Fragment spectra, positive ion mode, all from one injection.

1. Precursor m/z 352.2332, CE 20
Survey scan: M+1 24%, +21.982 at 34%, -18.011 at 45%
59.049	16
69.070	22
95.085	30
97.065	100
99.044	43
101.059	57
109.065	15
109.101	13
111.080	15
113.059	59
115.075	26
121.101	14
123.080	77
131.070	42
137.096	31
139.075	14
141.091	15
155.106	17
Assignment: Likely formula C16H30O7 ([M+NH4]+, ion C16H34NO7+). Likely class: Organooxygen compounds. Observed at 15.7 min.
Assigned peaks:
m/z 59.049 C3H7O+
m/z 69.070 C5H9+
m/z 95.085 C7H11+
m/z 97.065 C6H9O+
m/z 99.044 C5H7O2+
m/z 101.059 C5H9O2+
m/z 109.065 C7H9O+
m/z 109.101 C8H13+
m/z 111.080 C7H11O+
m/z 113.059 C6H9O2+
m/z 115.075 C6H11O2+
m/z 121.101 C9H13+
m/z 123.080 C8H11O+
m/z 131.070 C6H11O3+
m/z 137.096 C9H13O+
m/z 139.075 C8H11O2+
m/z 141.091 C8H13O2+
m/z 155.106 C9H15O2+ loss of C7H19NO5

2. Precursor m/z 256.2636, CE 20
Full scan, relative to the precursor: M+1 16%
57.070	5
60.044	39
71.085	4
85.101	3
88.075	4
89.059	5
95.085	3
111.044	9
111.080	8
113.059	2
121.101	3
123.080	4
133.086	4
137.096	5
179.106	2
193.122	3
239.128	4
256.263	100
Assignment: Ion formula C16H34NO+; adduct and structure open. Possibly formed in the source. Observed at 15.6 min.
Assigned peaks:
m/z 57.070 C4H9+ loss of C12H25NO
m/z 60.044 C2H6NO+ loss of C14H28
m/z 71.085 C5H11+ loss of C11H23NO
m/z 85.101 C6H13+ loss of C10H21NO
m/z 88.075 C4H10NO+ loss of C12H24
m/z 95.085 C7H11+ loss of C9H23NO
m/z 111.080 C7H11O+ loss of C9H23N
m/z 121.101 C9H13+ loss of C7H21NO
m/z 256.263 C16H34NO+ precursor

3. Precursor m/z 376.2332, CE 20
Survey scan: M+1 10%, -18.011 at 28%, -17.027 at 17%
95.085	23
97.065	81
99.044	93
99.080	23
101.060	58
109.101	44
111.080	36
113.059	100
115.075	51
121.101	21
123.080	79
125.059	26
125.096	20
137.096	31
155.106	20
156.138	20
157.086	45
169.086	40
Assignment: Ion formula C18H34NO7+; adduct and structure open. Observed at 16.0 min.
Assigned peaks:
m/z 95.085 C7H11+
m/z 97.065 C6H9O+
m/z 99.044 C5H7O2+
m/z 99.080 C6H11O+
m/z 101.060 C5H9O2+
m/z 109.101 C8H13+
m/z 111.080 C7H11O+
m/z 113.059 C6H9O2+
m/z 115.075 C6H11O2+
m/z 121.101 C9H13+
m/z 123.080 C8H11O+
m/z 125.059 C7H9O2+
m/z 125.096 C8H13O+
m/z 137.096 C9H13O+
m/z 155.106 C9H15O2+
m/z 156.138 C9H18NO+
m/z 157.086 C8H13O3+
m/z 169.086 C9H13O3+

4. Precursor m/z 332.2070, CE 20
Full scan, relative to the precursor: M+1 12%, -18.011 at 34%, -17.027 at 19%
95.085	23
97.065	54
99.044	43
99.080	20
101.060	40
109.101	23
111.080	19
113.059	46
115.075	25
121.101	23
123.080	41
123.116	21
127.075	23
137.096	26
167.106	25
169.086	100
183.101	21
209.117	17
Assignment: Ion formula probably C16H30NO6+. Observed at 16.0 min.
Assigned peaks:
m/z 95.085 C7H11+
m/z 97.065 C6H9O+
m/z 99.044 C5H7O2+
m/z 99.080 C6H11O+
m/z 101.060 C5H9O2+
m/z 109.101 C8H13+
m/z 111.080 C7H11O+
m/z 113.059 C6H9O2+
m/z 115.075 C6H11O2+
m/z 121.101 C9H13+
m/z 123.080 C8H11O+
m/z 123.116 C9H15+
m/z 127.075 C7H11O2+
m/z 137.096 C9H13O+ loss of C7H17NO5
m/z 167.106 C10H15O2+ loss of C6H15NO4
m/z 169.086 C9H13O3+ loss of C7H17NO3
m/z 183.101 C10H15O3+ loss of C6H15NO3

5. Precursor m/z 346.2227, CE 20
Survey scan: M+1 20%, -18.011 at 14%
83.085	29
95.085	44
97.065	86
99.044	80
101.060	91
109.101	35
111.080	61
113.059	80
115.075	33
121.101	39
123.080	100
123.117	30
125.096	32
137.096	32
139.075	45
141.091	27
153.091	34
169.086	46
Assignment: Ion formula C17H32NO6+; adduct and structure open. Observed at 16.1 min.
Assigned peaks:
m/z 83.085 C6H11+
m/z 95.085 C7H11+
m/z 97.065 C6H9O+
m/z 99.044 C5H7O2+
m/z 101.060 C5H9O2+
m/z 109.101 C8H13+
m/z 111.080 C7H11O+
m/z 113.059 C6H9O2+
m/z 115.075 C6H11O2+
m/z 121.101 C9H13+
m/z 123.080 C8H11O+
m/z 123.117 C9H15+
m/z 125.096 C8H13O+
m/z 137.096 C9H13O+
m/z 139.075 C8H11O2+
m/z 141.091 C8H13O2+
m/z 153.091 C9H13O2+ loss of C8H19NO4
m/z 169.086 C9H13O3+ loss of C8H19NO3

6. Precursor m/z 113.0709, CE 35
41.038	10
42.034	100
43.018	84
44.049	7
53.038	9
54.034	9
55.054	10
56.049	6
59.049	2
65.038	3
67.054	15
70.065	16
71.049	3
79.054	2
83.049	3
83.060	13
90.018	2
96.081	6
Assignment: Likely formula C5H8N2O ([M+H]+, ion C5H9N2O+). Likely class: Azoles. Observed at 15.8 min.
Structure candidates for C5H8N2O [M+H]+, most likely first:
6% (1-methylpyrazol-4-yl)methanol, Cn1cc(CO)cn1
6% (3-methylimidazol-4-yl)methanol, Cn1cncc1CO
88% something else
Assigned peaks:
m/z 41.038 C3H5+ loss of C2H4N2O
m/z 42.034 C2H4N+ loss of C3H5NO
m/z 43.018 C2H3O+ loss of C3H6N2
m/z 44.049 C2H6N+ loss of C3H3NO
m/z 53.038 C4H5+ loss of CH4N2O
m/z 54.034 C3H4N+ loss of C2H5NO
m/z 55.054 C4H7+ loss of CH2N2O
m/z 56.049 C3H6N+ loss of C2H3NO
m/z 70.065 C4H8N+ loss of HNCO
m/z 83.060 C4H7N2+ loss of CH2O

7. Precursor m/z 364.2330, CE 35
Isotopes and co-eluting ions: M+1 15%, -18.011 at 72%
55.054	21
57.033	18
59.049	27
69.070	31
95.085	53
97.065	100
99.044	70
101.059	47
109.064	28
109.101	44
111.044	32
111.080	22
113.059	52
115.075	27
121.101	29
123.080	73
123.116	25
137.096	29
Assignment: Ion formula C17H34NO7+; adduct and structure open. Observed at 15.6 min.
Assigned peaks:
m/z 55.054 C4H7+
m/z 57.033 C3H5O+
m/z 59.049 C3H7O+
m/z 69.070 C5H9+
m/z 95.085 C7H11+
m/z 97.065 C6H9O+
m/z 99.044 C5H7O2+
m/z 101.059 C5H9O2+
m/z 109.064 C7H9O+
m/z 109.101 C8H13+
m/z 111.044 C6H7O2+
m/z 111.080 C7H11O+
m/z 113.059 C6H9O2+
m/z 115.075 C6H11O2+
m/z 121.101 C9H13+
m/z 123.080 C8H11O+
m/z 123.116 C9H15+
m/z 137.096 C9H13O+

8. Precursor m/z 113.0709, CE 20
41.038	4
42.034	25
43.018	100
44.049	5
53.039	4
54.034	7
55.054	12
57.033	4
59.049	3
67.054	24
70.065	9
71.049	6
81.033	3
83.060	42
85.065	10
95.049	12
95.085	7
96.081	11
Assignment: Likely formula C5H8N2O ([M+H]+, ion C5H9N2O+). Observed at 16.0 min.
Structure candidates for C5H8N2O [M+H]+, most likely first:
5% (1-methylpyrazol-4-yl)methanol, Cn1cc(CO)cn1
5% (3-methylimidazol-4-yl)methanol, Cn1cncc1CO
90% something else
Assigned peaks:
m/z 41.038 C3H5+ loss of C2H4N2O
m/z 42.034 C2H4N+ loss of C3H5NO
m/z 43.018 C2H3O+ loss of C3H6N2
m/z 44.049 C2H6N+ loss of C3H3NO
m/z 54.034 C3H4N+ loss of C2H5NO
m/z 55.054 C4H7+ loss of CH2N2O
m/z 57.033 C3H5O+ loss of C2H4N2
m/z 70.065 C4H8N+ loss of HNCO
m/z 71.049 C4H7O+ loss of CH2N2
m/z 83.060 C4H7N2+ loss of CH2O

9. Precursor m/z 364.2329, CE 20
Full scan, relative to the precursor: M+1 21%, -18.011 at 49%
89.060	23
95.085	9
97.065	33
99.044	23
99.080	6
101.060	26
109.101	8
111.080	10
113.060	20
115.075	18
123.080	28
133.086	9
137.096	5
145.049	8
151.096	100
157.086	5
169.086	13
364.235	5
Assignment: Ion formula probably C17H34NO7+. Observed at 15.7 min.
Assigned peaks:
m/z 89.060 C4H9O2+
m/z 95.085 C7H11+
m/z 97.065 C6H9O+
m/z 99.044 C5H7O2+
m/z 99.080 C6H11O+
m/z 101.060 C5H9O2+
m/z 109.101 C8H13+
m/z 111.080 C7H11O+
m/z 113.060 C6H9O2+
m/z 115.075 C6H11O2+
m/z 123.080 C8H11O+
m/z 133.086 C6H13O3+
m/z 137.096 C9H13O+
m/z 145.049 C6H9O4+
m/z 151.096 C6H15O4+
m/z 157.086 C8H13O3+
m/z 169.086 C9H13O3+ loss of C8H21NO4
m/z 364.235 C17H34NO7+ precursor

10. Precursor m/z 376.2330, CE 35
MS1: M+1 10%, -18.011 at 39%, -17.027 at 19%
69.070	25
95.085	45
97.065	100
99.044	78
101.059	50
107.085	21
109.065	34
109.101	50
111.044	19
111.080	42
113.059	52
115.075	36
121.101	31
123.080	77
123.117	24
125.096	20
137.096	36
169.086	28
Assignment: Ion formula C18H34NO7+; adduct and structure open. Observed at 15.9 min.
Assigned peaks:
m/z 69.070 C5H9+
m/z 95.085 C7H11+
m/z 97.065 C6H9O+
m/z 99.044 C5H7O2+
m/z 101.059 C5H9O2+
m/z 107.085 C8H11+
m/z 109.065 C7H9O+
m/z 109.101 C8H13+
m/z 111.044 C6H7O2+
m/z 111.080 C7H11O+
m/z 113.059 C6H9O2+
m/z 115.075 C6H11O2+
m/z 121.101 C9H13+
m/z 123.080 C8H11O+
m/z 123.117 C9H15+
m/z 125.096 C8H13O+
m/z 137.096 C9H13O+
m/z 169.086 C9H13O3+

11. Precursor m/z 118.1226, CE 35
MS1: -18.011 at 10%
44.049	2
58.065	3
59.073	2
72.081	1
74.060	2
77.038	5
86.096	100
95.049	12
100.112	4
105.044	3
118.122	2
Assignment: Ion formula C6H16NO+; adduct and structure open. Observed at 16.1 min.
Structure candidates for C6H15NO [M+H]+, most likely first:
11% N,N-diethylethanamine oxide, CC[N+]([O-])(CC)CC
89% something else
Assigned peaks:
m/z 86.096 C5H12N+ loss of CH4O
m/z 100.112 C6H14N+ loss of H2O
m/z 118.122 C6H16NO+ precursor

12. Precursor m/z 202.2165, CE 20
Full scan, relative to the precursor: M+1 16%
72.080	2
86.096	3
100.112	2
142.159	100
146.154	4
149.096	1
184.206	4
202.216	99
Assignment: Likely formula C12H27NO ([M+H]+, ion C12H28NO+). Observed at 16.0 min.
Assigned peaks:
m/z 142.159 C9H20N+ loss of C3H8O
m/z 146.154 C8H20NO+ loss of C4H8
m/z 202.216 C12H28NO+ precursor

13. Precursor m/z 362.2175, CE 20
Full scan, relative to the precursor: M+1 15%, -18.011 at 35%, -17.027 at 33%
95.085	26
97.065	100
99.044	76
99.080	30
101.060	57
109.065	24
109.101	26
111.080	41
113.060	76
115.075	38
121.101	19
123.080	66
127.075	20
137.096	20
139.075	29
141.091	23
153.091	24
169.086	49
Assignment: Ion formula C17H32NO7+; adduct and structure open. Observed at 16.1 min.
Assigned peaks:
m/z 95.085 C7H11+
m/z 97.065 C6H9O+
m/z 99.044 C5H7O2+
m/z 99.080 C6H11O+
m/z 101.060 C5H9O2+
m/z 109.065 C7H9O+
m/z 109.101 C8H13+
m/z 111.080 C7H11O+
m/z 113.060 C6H9O2+
m/z 115.075 C6H11O2+
m/z 121.101 C9H13+
m/z 123.080 C8H11O+
m/z 127.075 C7H11O2+
m/z 137.096 C9H13O+
m/z 139.075 C8H11O2+
m/z 141.091 C8H13O2+
m/z 153.091 C9H13O2+
m/z 169.086 C9H13O3+ loss of C8H19NO4

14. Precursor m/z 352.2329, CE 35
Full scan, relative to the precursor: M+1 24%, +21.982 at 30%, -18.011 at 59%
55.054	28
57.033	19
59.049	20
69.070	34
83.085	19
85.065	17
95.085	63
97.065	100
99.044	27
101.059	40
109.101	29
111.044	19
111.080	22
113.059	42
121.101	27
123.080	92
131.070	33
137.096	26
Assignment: Likely formula C16H30O7 ([M+NH4]+, ion C16H34NO7+). Likely class: Organooxygen compounds. Observed at 16.1 min.
Assigned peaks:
m/z 55.054 C4H7+
m/z 57.033 C3H5O+
m/z 59.049 C3H7O+
m/z 69.070 C5H9+
m/z 83.085 C6H11+
m/z 85.065 C5H9O+
m/z 95.085 C7H11+
m/z 97.065 C6H9O+
m/z 99.044 C5H7O2+
m/z 101.059 C5H9O2+
m/z 109.101 C8H13+
m/z 111.044 C6H7O2+
m/z 111.080 C7H11O+
m/z 113.059 C6H9O2+
m/z 121.101 C9H13+
m/z 123.080 C8H11O+
m/z 131.070 C6H11O3+
m/z 137.096 C9H13O+

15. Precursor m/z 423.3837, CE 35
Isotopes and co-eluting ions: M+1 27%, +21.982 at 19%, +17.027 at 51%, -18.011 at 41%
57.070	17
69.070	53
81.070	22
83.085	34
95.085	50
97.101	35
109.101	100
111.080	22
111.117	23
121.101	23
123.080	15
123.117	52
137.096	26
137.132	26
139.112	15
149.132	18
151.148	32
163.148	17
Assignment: Ion formula C27H51O3+; adduct and structure open. Observed at 16.2 min.
Assigned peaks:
m/z 57.070 C4H9+
m/z 69.070 C5H9+
m/z 81.070 C6H9+
m/z 83.085 C6H11+
m/z 95.085 C7H11+
m/z 97.101 C7H13+
m/z 109.101 C8H13+
m/z 111.080 C7H11O+
m/z 111.117 C8H15+
m/z 121.101 C9H13+
m/z 123.080 C8H11O+
m/z 123.117 C9H15+
m/z 137.096 C9H13O+
m/z 137.132 C10H17+
m/z 139.112 C9H15O+
m/z 149.132 C11H17+
m/z 151.148 C11H19+
m/z 163.148 C12H19+

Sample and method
Sample origin: Homo sapiens
MS platform: Thermo Orbitrap Fusion Lumos Tribrid
Treatment: rapamycin (mTOR inhibitor)
Material: CAR-T cells
Health: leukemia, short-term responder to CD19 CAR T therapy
Method: reversed-phase positive mode
Sample metadata: outcome: Short term responders
Title: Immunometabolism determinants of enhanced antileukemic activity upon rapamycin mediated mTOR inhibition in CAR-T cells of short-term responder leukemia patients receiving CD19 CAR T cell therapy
